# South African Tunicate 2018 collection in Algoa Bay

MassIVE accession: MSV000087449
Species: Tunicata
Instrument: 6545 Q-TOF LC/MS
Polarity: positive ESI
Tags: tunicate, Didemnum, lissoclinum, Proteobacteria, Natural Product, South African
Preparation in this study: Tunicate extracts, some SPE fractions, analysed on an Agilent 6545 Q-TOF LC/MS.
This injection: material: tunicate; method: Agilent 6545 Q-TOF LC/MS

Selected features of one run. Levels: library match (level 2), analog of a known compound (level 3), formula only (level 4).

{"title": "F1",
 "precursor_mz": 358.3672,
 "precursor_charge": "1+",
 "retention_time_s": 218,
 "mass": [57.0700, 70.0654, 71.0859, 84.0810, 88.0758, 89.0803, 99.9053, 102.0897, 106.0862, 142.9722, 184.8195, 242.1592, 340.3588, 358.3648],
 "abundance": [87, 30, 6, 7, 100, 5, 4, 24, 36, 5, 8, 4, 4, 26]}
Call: Ion formula C22H48NO2+; adduct and structure open. Estimated probability 1.00.
Peak assignments: 57.0700: C4H9+ | 71.0859: C5H11+ | 340.3588: C22H46NO+ | 358.3648: C22H48NO2+ precursor

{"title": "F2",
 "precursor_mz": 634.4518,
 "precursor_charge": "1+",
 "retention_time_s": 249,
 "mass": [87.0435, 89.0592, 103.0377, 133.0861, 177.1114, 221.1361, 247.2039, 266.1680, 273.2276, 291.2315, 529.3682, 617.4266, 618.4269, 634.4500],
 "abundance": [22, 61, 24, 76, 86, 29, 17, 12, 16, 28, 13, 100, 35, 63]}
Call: [M+NH4]+ of C33H60O10: Nonoxynol-9, CCCCCCCCCc1ccc(OCCOCCOCCOCCOCCOCCOCCOCCOCCO)cc1, or an isomer much like it. Estimated probability 0.94.
Peak assignments: 87.0435: C4H7O2+ | 89.0592: C4H9O2+ | 133.0861: C6H13O3+ | 177.1114: C8H17O4+ | 291.2315: C19H31O2+ | 617.4266: C33H61O10+ | 634.4500: C33H64NO10+ precursor
Chance of each structure for C33H60O10 [M+NH4]+: 28% Nonoxynol-9, CCCCCCCCCc1ccc(OCCOCCOCCOCCOCCOCCOCCOCCOCCO)cc1 | 7% CCCCCCC(C)(C)c1ccc(OCCOCCOCCOCCOCCOCCOCCOCCOCCO)cc1 | 3% CCC(C)CC(C)(CC)c1ccc(OCCOCCOCCOCCOCCOCCOCCOCCOCCO)cc1 | 62% not listed

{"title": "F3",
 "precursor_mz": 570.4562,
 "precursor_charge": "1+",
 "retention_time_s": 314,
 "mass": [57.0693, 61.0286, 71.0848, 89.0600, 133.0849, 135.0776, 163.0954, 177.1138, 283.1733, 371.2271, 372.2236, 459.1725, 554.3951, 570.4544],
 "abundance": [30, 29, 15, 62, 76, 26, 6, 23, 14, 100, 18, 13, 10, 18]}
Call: Ion formula C29H64NO9+; adduct and structure open. Likely class: Organooxygen compounds. Estimated probability 0.97.
Peak assignments: 57.0693: C4H9+ | 61.0286: C2H5O2+ | 71.0848: C5H11+ | 89.0600: C4H9O2+ | 133.0849: C6H13O3+ | 163.0954: C7H15O4+ | 177.1138: C11H15NO+• | 283.1733: C12H27O7+ | 371.2271: C16H35O9+ | 372.2236: C15H34NO9+ | 570.4544: C29H64NO9+ precursor

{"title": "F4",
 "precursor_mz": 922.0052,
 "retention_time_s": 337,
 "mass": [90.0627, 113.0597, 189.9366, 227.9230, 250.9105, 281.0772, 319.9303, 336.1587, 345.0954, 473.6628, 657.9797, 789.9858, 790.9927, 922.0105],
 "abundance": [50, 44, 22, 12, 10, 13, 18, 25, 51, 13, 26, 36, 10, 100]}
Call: Unassigned.

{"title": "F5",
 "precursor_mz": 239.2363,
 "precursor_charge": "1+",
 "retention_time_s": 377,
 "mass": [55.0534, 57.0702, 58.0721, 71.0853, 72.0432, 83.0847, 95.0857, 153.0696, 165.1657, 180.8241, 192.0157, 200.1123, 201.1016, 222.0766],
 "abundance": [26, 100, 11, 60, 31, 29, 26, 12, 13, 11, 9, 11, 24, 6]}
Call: Ion formula C16H31O+; adduct and structure open. Estimated probability 0.99.
Peak assignments: 55.0534: C4H7+ | 57.0702: C4H9+ | 71.0853: C5H11+ | 83.0847: C6H11+ | 95.0857: C7H11+

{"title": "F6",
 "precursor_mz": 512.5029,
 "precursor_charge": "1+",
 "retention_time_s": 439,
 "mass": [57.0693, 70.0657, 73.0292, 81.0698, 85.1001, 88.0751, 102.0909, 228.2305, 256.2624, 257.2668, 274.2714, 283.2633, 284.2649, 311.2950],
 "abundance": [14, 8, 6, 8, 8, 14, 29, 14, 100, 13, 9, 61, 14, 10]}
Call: Ion formula C32H66NO3+; adduct and structure open. Estimated probability 0.99.
Peak assignments: 57.0693: C4H9+ | 70.0657: C4H8N+ | 73.0292: C3H5O2+ | 81.0698: C6H9+ | 88.0751: C4H10NO+ | 102.0909: C5H12NO+ | 256.2624: C16H34NO+ | 283.2633: C18H35O2+ | 311.2950: C20H39O2+

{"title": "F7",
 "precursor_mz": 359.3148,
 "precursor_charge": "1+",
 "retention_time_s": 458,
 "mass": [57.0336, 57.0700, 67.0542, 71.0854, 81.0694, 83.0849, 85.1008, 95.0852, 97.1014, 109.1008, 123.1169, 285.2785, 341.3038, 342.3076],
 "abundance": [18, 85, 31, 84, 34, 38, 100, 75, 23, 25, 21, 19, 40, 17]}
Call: [M+H]+ of MG 18:0, C21H42O4; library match, given at the level the spectrum supports.
Peak assignments: 57.0336: C3H5O+ | 57.0700: C4H9+ | 67.0542: C5H7+ | 71.0854: C5H11+ | 81.0694: C6H9+ | 83.0849: C6H11+ | 85.1008: C6H13+ | 95.0852: C7H11+ | 97.1014: C7H13+ | 109.1008: C8H13+ | 123.1169: C9H15+ | 285.2785: C18H37O2+ | 341.3038: C21H41O3+

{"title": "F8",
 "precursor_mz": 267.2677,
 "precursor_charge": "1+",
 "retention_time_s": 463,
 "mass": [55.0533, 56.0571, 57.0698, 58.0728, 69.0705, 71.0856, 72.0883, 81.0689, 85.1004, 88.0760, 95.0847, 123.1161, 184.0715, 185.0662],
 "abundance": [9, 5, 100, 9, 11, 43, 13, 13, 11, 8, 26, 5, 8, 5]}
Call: Ion formula C18H35O+; adduct and structure open. Likely class: Fatty Acyls. Estimated probability 1.00.
Peak assignments: 55.0533: C4H7+ | 57.0698: C4H9+ | 69.0705: C5H9+ | 71.0856: C5H11+ | 81.0689: C6H9+ | 85.1004: C6H13+ | 95.0847: C7H11+ | 123.1161: C9H15+

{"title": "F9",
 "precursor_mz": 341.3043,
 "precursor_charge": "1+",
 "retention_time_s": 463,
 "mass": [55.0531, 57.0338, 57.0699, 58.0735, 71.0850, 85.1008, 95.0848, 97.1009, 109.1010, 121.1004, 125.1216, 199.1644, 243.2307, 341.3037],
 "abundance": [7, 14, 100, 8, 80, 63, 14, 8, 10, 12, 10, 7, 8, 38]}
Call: Ion formula C21H41O3+; adduct and structure open. Likely class: Glycerolipids. Estimated probability 1.00.
Peak assignments: 57.0338: C3H5O+ | 57.0699: C4H9+ | 71.0850: C5H11+ | 85.1008: C6H13+ | 95.0848: C7H11+ | 97.1009: C7H13+ | 109.1010: C8H13+ | 121.1004: C9H13+ | 243.2307: C15H31O2+ | 341.3037: C21H41O3+ precursor

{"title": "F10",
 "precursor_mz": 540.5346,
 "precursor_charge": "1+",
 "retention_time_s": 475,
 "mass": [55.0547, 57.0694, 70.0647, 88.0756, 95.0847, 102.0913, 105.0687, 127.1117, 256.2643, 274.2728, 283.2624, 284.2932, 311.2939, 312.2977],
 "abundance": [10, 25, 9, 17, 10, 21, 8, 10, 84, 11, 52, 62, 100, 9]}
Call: Ion formula C34H70NO3+; adduct and structure open. Estimated probability 0.99.
Peak assignments: 55.0547: C4H7+ | 57.0694: C4H9+ | 70.0647: C4H8N+ | 88.0756: C4H10NO+ | 95.0847: C7H11+ | 102.0913: C5H12NO+ | 127.1117: C8H15O+ | 256.2643: C16H34NO+ | 274.2728: C16H36NO2+ | 283.2624: C18H35O2+ | 284.2932: C18H38NO+ | 311.2939: C20H39O2+

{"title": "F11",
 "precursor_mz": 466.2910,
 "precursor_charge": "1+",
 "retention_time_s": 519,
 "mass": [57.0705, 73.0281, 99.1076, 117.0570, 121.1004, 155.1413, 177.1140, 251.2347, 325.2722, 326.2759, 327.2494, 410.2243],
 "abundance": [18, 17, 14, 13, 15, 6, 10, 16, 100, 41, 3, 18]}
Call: Lipid: LPE 17:1 (C22H44NO7P, [M+H]+). Double-bond position and branching are not determined.
Peak assignments: 57.0705: C4H9+ | 73.0281: C3H5O2+ | 117.0570: C8H7N+• | 121.1004: C9H13+ | 177.1140: C11H15NO+• | 325.2722: C20H37O3+

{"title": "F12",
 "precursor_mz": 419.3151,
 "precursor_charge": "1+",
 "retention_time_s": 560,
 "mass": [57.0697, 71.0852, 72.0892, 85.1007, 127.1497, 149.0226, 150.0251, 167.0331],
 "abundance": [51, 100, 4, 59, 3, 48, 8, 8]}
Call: Neutral formula C26H42O4 ([M+H]+); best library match Diisononyl phthalate, SMILES CC(C)CCCCCCOC(=O)c1ccccc1C(=O)OCCCCCCC(C)C. Regioisomers cannot be ruled out by MS2.
Peak assignments: 57.0697: C4H9+ | 71.0852: C5H11+ | 85.1007: C6H13+ | 149.0226: C8H5O3+

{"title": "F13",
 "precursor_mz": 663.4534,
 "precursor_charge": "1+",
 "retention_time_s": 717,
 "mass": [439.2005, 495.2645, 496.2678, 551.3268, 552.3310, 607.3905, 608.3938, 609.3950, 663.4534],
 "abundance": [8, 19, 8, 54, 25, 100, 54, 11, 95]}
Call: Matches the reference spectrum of Tris(2,4-di-tert-butylphenyl)phosphate. Formula C42H63O4P, ion [M+H]+, structure CC(C)(C)c1ccc(OP(=O)(Oc2ccc(C(C)(C)C)cc2C(C)(C)C)Oc2ccc(C(C)(C)C)cc2C(C)(C)C)c(C(C)(C)C)c1.
Peak assignments: 439.2005: C26H32O4P+ | 495.2645: C30H40O4P+ | 551.3268: C34H48O4P+ | 607.3905: C38H56O4P+ | 663.4534: C42H64O4P+ precursor
